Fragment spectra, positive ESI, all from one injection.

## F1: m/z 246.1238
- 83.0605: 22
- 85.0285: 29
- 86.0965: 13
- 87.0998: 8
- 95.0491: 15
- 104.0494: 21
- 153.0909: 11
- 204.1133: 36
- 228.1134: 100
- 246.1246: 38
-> Formula C13H15N3O2, ion [M+H]+. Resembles 4-Acetamidoantipyrine (CC(=O)Nc1c(C)n(C)n(-c2ccccc2)c1=O) but not peak for peak; possibly an isomer. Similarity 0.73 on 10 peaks. tR 3.4 min.
Assigned peaks: 246.1246: C13H16N3O2+ (precursor); 228.1134: C13H14N3O+ (loss of H2O); 204.1133: C11H14N3O+ (loss of C2H2O); 104.0494: C7H6N+ (loss of C6H10N2O2); 83.0605: C4H7N2+ (loss of C9H9NO2)

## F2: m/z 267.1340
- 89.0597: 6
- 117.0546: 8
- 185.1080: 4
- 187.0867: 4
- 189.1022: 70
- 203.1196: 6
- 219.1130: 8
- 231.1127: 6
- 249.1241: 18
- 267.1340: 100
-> C13H19N2O4+; most likely C13H18N2O4 as [M+H]+. No structure assigned. tR 3.4 min.
Structure candidates for C13H18N2O4 [M+H]+, most likely first: 0.08 Cc1cc2nc(C(O)C(O)C(O)CO)[nH]c2cc1C (in silico); 0.07 OCC1ON=C2C1CCC21CCC2C1=NOC2CO; 0.85 none of these
Assigned peaks: 267.1340: C13H19N2O4+ (precursor); 249.1241: C13H17N2O3+ (loss of H2O); 231.1127: C13H15N2O2+ (loss of 2 H2O); 219.1130: C12H15N2O2+ (loss of CH4O2); 189.1022: C11H13N2O+ (loss of C2H6O3); 187.0867: C11H11N2O+ (loss of C2H8O3); 185.1080: C12H13N2+ (loss of CH6O4); 117.0546: C5H9O3+ (loss of C8H10N2O); 89.0597: C4H9O2+ (loss of C9H10N2O2)

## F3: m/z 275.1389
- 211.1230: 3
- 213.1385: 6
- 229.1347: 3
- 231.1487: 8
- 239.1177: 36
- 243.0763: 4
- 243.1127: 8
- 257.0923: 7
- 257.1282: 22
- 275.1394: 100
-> Ion formula C15H19N2O3+; adduct and structure open. tR 3.4 min.
Assigned peaks: 275.1394: C15H19N2O3+ (precursor); 257.1282: C15H17N2O2+ (loss of H2O); 243.1127: C14H15N2O2+ (loss of CH4O); 239.1177: C15H15N2O+ (loss of 2 H2O); 231.1487: C14H19N2O+ (loss of CO2); 213.1385: C14H17N2+ (loss of CH2O3); 211.1230: C14H15N2+ (loss of CH2O2 + H2O)

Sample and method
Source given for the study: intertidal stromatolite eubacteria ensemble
MS platform: Q Exactive
Study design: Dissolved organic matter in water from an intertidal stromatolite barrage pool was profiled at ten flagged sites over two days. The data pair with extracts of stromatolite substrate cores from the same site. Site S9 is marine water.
Setting: stromatolite barrage pool
Method: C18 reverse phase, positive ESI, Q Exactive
Material: pool water (dissolved organic matter)
Site: S8
Title: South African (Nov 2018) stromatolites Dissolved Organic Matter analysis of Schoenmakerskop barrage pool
